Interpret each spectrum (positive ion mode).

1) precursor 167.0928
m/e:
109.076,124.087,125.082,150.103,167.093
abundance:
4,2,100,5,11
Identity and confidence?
C7H11N4O+; most likely C7H10N4O as [M+H]+. No structure assigned. Confidence 0.95. Retention time: 12.0 min.
Ranked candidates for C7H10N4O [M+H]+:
6% CC(=O)Nc1nc(C)nc(C)n1 (in silico)
5% CC(=O)Nc1nnc(C)c(C)n1 (in silico)
4% N-[6-(methylamino)pyrimidin-4-yl]acetamide, CNc1cc(NC(C)=O)ncn1
85% none of these
Assigned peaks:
125.082 = C5H9N4+
167.093 = C7H11N4O+ precursor

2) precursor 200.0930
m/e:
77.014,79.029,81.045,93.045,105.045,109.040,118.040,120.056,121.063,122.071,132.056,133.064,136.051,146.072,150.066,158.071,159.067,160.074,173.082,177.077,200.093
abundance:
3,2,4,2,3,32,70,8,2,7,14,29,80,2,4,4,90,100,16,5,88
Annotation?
Ion formula C10H10N5+; adduct and structure open. Confidence 0.93. Retention time: 12.0 min.
Assigned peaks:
81.045 = C4H5N2+
118.040 = C6H4N3+
120.056 = C6H6N3+
122.071 = C6H8N3+
132.056 = C7H6N3+
133.064 = C7H7N3+•
159.067 = C8H7N4+
160.074 = C8H8N4+•
173.082 = C9H9N4+
200.093 = C10H10N5+ precursor

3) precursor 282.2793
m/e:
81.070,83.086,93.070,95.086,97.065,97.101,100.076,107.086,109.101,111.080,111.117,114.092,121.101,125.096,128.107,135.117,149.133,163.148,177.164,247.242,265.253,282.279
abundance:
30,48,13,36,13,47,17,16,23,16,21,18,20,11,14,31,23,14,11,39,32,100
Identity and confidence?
Ion formula C18H36NO+; adduct and structure open. Class: Fatty Acyls. Possibly formed in the source. Confidence 1.00. Retention time: 12.0 min.
Assigned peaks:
81.070 = C6H9+
83.086 = C6H11+
93.070 = C7H9+
95.086 = C7H11+
97.065 = C6H9O+
97.101 = C7H13+
100.076 = C5H10NO+
107.086 = C8H11+
109.101 = C8H13+
111.080 = C7H11O+
111.117 = C8H15+
114.092 = C6H12NO+
121.101 = C9H13+
125.096 = C8H13O+
128.107 = C7H14NO+
135.117 = C10H15+
149.133 = C11H17+
247.242 = C18H31+
265.253 = C18H33O+
282.279 = C18H36NO+ precursor

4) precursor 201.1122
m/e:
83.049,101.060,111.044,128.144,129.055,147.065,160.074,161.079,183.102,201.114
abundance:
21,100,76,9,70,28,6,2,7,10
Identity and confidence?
Ion formula C10H17O4+; adduct and structure open. Possibly formed in the source. Confidence 1.00. Retention time: 12.0 min.
Assigned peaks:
83.049 = C5H7O+
101.060 = C5H9O2+
111.044 = C6H7O2+
147.065 = C6H11O4+
183.102 = C10H15O3+
201.114 = C10H17O4+ precursor

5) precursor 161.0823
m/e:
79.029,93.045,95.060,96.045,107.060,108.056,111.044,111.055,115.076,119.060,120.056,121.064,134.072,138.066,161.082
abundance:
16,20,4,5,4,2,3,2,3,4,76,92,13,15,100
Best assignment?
Ion formula C8H9N4+; adduct and structure open. Confidence 1.00. Retention time: 12.0 min.
Assigned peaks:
79.029 = C4H3N2+
93.045 = C5H5N2+
95.060 = C5H7N2+
107.060 = C6H7N2+
120.056 = C6H6N3+
121.064 = C6H7N3+•
134.072 = C7H8N3+
161.082 = C8H9N4+ precursor

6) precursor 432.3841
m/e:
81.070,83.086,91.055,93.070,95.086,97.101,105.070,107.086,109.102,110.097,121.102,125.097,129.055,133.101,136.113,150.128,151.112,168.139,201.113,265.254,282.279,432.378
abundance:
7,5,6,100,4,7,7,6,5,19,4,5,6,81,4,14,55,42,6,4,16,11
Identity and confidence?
C28H50NO2+; most likely C28H49NO2 as [M+H]+. No structure assigned. Confidence 0.71. Retention time: 12.0 min.
Assigned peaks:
81.070 = C6H9+
83.086 = C6H11+
91.055 = C7H7+
93.070 = C7H9+
97.101 = C7H13+
105.070 = C8H9+
107.086 = C8H11+
109.102 = C8H13+
110.097 = C7H12N+
125.097 = C8H13O+
133.101 = C10H13+
150.128 = C10H16N+
151.112 = C10H15O+
168.139 = C10H18NO+
282.279 = C18H36NO+

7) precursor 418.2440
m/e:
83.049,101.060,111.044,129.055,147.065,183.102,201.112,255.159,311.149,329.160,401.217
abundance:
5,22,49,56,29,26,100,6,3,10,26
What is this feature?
C20H32O8, [M+NH4]+: (AA-BD)2 cylic or an isomer (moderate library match). O=C1CCCCC(=O)OCCCCOC(=O)CCCCC(=O)OCCCCO1. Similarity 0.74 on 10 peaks. Retention time: 12.0 min.
Assigned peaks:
83.049 = C5H7O+
101.060 = C5H9O2+
111.044 = C6H7O2+
147.065 = C6H11O4+
183.102 = C10H15O3+
201.112 = C10H17O4+
255.159 = C14H23O4+
401.217 = C20H33O8+

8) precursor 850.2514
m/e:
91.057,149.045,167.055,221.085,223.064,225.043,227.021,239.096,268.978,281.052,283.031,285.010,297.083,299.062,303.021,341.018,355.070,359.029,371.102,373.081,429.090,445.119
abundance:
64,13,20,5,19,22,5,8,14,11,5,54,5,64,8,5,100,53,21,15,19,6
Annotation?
No annotation. Retention time: 12.0 min.

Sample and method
Source given for the study: environmental samples
MS platform: Q Exactive
Study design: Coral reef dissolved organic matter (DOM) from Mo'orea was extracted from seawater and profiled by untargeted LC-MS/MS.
Material: seawater DOM (PPL extract)
Setting: coral reef, Mo'orea
Method: Q Exactive LC-MS/MS, PPL extract
Title: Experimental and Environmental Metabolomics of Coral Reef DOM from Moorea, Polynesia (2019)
